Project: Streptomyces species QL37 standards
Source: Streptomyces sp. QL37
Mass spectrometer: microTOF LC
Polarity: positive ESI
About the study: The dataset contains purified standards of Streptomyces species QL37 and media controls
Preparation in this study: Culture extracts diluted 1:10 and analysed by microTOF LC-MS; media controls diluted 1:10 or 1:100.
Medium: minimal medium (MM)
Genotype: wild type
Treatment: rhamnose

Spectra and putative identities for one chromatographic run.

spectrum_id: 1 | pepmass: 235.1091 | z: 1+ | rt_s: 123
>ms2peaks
94.062(6.7);
121.073(13.5);
147.090(5.0) <C9H11N2+>;
161.092(3.5);
163.119(6.2);
174.078(5.9);
175.086(12.2) <C10H11N2O+>;
176.095(100.0);
177.096(8.8);
189.103(6.5) <C11H13N2O+>;
191.118(47.4) <C11H15N2O+>;
192.115(3.7);
217.098(13.2) <C12H13N2O2+>;
235.108(9.2) <C12H15N2O3+ (precursor)>
$$$$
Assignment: C12H15N2O3+; most likely C12H14N2O3 as [M+H]+. No structure assigned. (p = 0.91)

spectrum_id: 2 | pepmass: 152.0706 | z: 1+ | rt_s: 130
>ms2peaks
89.038(7.5) <C7H5+>;
91.050(42.2);
93.072(3.7);
94.066(4.2) <C6H8N+>;
104.051(7.1) <C7H6N+>;
105.061(5.2);
106.064(100.0) <C7H8N+>;
107.066(16.9);
116.047(80.3);
117.050(6.7);
123.084(4.5);
132.046(15.2);
134.059(79.6) <C8H8NO+>;
135.056(10.0)
$$$$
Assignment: C8H10NO2+; most likely C8H9NO2 as [M+H]+. No structure assigned. (p = 0.93).
Structure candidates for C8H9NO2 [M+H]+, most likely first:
0.22 N-Methylanthranilic Acid, CNc1ccccc1C(=O)O
0.78 other

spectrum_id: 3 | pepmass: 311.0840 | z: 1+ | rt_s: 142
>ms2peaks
92.046(38.2);
108.043(84.0) <C6H6NO+>;
110.055(6.5);
127.048(8.3) <C5H7N2O2+>;
141.052(10.9);
154.061(21.7) <C6H8N3O2+ from *Nc1cc(OC)nc(OC)n1>;
156.011(18.0) <C6H6NO2S+ from *S(=O)(=O)c1ccc(N)cc1>;
156.076(100.0) <C6H10N3O2+ from *Nc1cc(OC)nc(OC)n1>;
157.076(6.6);
173.058(13.6);
218.022(19.9);
230.080(12.8);
245.104(38.2) <C12H13N4O2+>;
311.083(67.3) <C12H15N4O4S+ (precursor)>
$$$$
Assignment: C12H14N4O4S, seen as [M+H]+. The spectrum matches Sulfadimethoxine, COc1cc(NS(=O)(=O)c2ccc(N)cc2)nc(OC)n1 (MSI level 2).

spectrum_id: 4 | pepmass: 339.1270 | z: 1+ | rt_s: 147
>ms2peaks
237.092(18.5) <C16H13O2+>;
240.078(11.0);
261.093(13.5) <C18H13O2+>;
266.061(15.9);
278.096(11.3);
279.097(20.3);
289.087(26.1) <C19H13O3+>;
290.093(8.8);
293.119(42.0) <C19H17O3+>;
296.105(11.3);
297.113(18.8) <C18H17O4+>;
321.116(100.0) <C20H17O4+>;
322.117(18.1);
339.126(16.3) <C20H19O5+ (precursor)>
$$$$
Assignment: C20H19O5+; most likely C20H18O5 as [M+H]+. No structure assigned. (p = 0.93)

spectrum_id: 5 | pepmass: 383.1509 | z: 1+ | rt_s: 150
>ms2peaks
276.080(9.5);
291.103(91.0) <C19H15O3+>;
292.106(19.5);
294.087(9.8);
301.121(9.1) <C21H17O2+>;
305.118(15.0) <C20H17O3+>;
309.113(41.3) <C19H17O4+>;
314.097(11.1);
323.130(12.6) <C20H19O4+>;
329.119(25.6) <C22H17O3+>;
347.129(49.8) <C22H19O4+>;
348.131(12.1);
365.141(100.0) <C22H21O5+>;
366.143(17.7)
$$$$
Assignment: Ion formula C22H23O6+; adduct and structure open. (p = 0.99)

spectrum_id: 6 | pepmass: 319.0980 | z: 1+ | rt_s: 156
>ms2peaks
247.077(4.0);
248.084(19.9);
249.084(5.4);
259.075(8.6) <C18H11O2+>;
260.083(7.8);
261.097(3.6);
263.071(3.3);
275.075(6.7);
276.077(23.7);
277.081(6.1);
291.103(100.0) <C19H15O3+>;
292.105(25.4);
301.077(3.3);
319.100(2.7) <C20H15O4+ (precursor)>
$$$$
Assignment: Ion formula C20H15O4+; adduct and structure open. (p = 0.98)

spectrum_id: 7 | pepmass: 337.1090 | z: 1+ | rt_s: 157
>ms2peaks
163.039(8.1);
248.085(12.0);
259.077(6.1) <C18H11O2+>;
260.083(4.5);
273.094(9.7);
276.077(21.0);
277.084(6.3);
291.102(100.0) <C19H15O3+>;
292.105(21.7);
293.113(5.5);
295.094(5.0) <C18H15O4+>;
304.072(4.5);
319.098(34.7) <C20H15O4+>;
320.100(6.8)
$$$$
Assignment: Level 3: C20H16O5 | [M+H]+ | 3-hydroxy-8-methoxy-3-methyl-2,4-dihydrobenzo[a]anthracene-1,7,12-trione or isomer | COc1cccc2c1C(=O)c1ccc3c(c1C2=O)C(=O)CC(C)(O)C3

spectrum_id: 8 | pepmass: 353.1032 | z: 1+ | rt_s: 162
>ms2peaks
254.060(6.7);
268.076(5.2);
269.083(29.2) <C16H13O4+>;
270.086(4.2);
289.085(8.6) <C19H13O3+>;
292.076(15.1);
293.082(11.0) <C18H13O4+>;
307.100(21.0) <C19H15O4+>;
308.099(4.7);
311.094(100.0) <C18H15O5+>;
312.095(19.3);
317.084(7.2) <C20H13O4+>;
335.093(74.2) <C20H15O5+>;
336.094(15.9)
$$$$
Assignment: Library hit: 3,6-dihydroxy-8-methoxy-3-methyl-2,4-dihydrobenzo[a]anthracene-1,7,12-trione; C20H16O6; [M+H]+; COc1cccc2c1C(=O)c1c(O)cc3c(c1C2=O)C(=O)CC(C)(O)C3.

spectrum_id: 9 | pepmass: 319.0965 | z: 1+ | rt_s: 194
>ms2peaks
232.089(2.9);
247.076(4.5) <C17H11O2+>;
248.084(18.2);
259.075(9.9) <C18H11O2+>;
260.082(5.4);
271.076(6.2) <C19H11O2+>;
272.084(2.9);
275.085(7.2);
276.076(18.7);
277.080(3.9);
288.074(3.0);
291.102(100.0) <C19H15O3+>;
292.104(26.7);
303.102(7.4)
$$$$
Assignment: Ion formula C20H15O4+; adduct and structure open. (p = 0.98)

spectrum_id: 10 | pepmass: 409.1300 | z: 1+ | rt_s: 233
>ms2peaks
121.063(16.9) <C8H9O+>;
279.104(68.8) <C18H15O3+>;
280.112(13.2);
291.104(87.9) <C19H15O3+>;
292.111(20.0);
293.119(15.6) <C19H17O3+>;
303.103(100.0) <C20H15O3+>;
304.104(24.5);
317.084(38.4) <C20H13O4+>;
319.097(23.8) <C20H15O4+>;
320.101(16.4);
321.111(27.1) <C20H17O4+>;
331.096(14.3) <C21H15O4+>;
347.126(19.4) <C22H19O4+>
$$$$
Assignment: Ion formula C23H21O7+; adduct and structure open. (p = 0.94)

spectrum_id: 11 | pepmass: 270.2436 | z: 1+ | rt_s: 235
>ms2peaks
91.049(4.3);
93.068(6.0) <C7H9+>;
95.083(12.4);
96.091(2.9);
97.096(4.1);
105.068(3.7);
107.087(6.5) <C8H11+>;
109.100(100.0) <C8H13+>;
110.102(10.9);
119.085(6.0) <C9H11+>;
133.098(3.1);
135.114(4.8);
217.199(4.5);
254.247(3.5)
$$$$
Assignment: Ion formula C16H32NO2+; adduct and structure open. (p = 0.98)

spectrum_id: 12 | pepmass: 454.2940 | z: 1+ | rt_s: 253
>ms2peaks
279.102(5.2);
280.106(2.3);
282.280(14.5) <C18H36NO+>;
283.283(4.4);
291.101(5.3);
292.099(2.3);
293.115(2.8);
303.105(4.8);
313.274(100.0) <C19H37O3+>;
314.277(21.2);
315.286(3.4);
321.109(3.0);
327.270(3.2);
452.328(6.3)
$$$$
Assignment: lysophosphatidylethanolamine; LPE 16:0; C21H44NO7P; [M+H]+.

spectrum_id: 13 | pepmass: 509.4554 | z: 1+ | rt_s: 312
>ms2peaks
95.082(42.0);
97.097(25.1);
107.084(29.5);
109.101(20.5) <C8H13+>;
111.111(15.2);
121.100(45.4) <C9H13+>;
135.116(38.7) <C10H15+>;
139.111(16.3) <C9H15O+>;
149.133(23.6) <C11H17+>;
219.212(64.1) <C16H27+>;
237.221(100.0) <C16H29O+>;
238.224(16.5);
256.264(40.0);
473.433(23.7) <C32H57O2+>
$$$$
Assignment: Ion formula C32H61O4+; adduct and structure open. (p = 1.00)

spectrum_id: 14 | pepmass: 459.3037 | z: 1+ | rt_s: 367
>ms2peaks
235.053(42.3);
236.057(5.7);
291.117(76.0) <C16H20O3P+>;
292.118(15.0);
347.180(100.0) <C20H28O3P+>;
348.182(23.0);
349.183(2.5);
403.242(5.2) <C24H36O3P+>;
404.244(2.3)
$$$$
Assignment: C28H44O3P+; most likely C28H43O3P as [M+H]+. No structure assigned. Class: Benzene and substituted derivatives. (p = 0.91).
Structure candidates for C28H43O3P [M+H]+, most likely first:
0.49 bis(2,4-ditert-butylphenyl) hydrogen phosphite, CC(C)(C)c1ccc(OP(O)Oc2ccc(C(C)(C)C)cc2C(C)(C)C)c(C(C)(C)C)c1
0.03 bis(3,5-ditert-butylphenyl) hydrogen phosphite, CC(C)(C)c1cc(OP(O)Oc2cc(C(C)(C)C)cc(C(C)(C)C)c2)cc(C(C)(C)C)c1
0.03 bis(3,4-ditert-butylphenyl) hydrogen phosphite, CC(C)(C)c1ccc(OP(O)Oc2ccc(C(C)(C)C)c(C(C)(C)C)c2)cc1C(C)(C)C
0.45 other

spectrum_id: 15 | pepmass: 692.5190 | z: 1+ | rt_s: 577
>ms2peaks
95.082(8.5);
97.095(4.4);
109.102(7.6) <C8H13+>;
207.213(5.8);
268.267(9.1);
269.267(6.5);
296.294(4.3) <C19H38NO+>;
299.257(5.4) <C18H35O3+>;
549.475(4.7);
551.508(100.0) <C35H67O4+>;
552.506(38.9);
553.511(11.3);
575.488(4.5);
689.663(4.5)
$$$$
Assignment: Ion formula C37H75NO8P+; adduct and structure open. (p = 1.00)
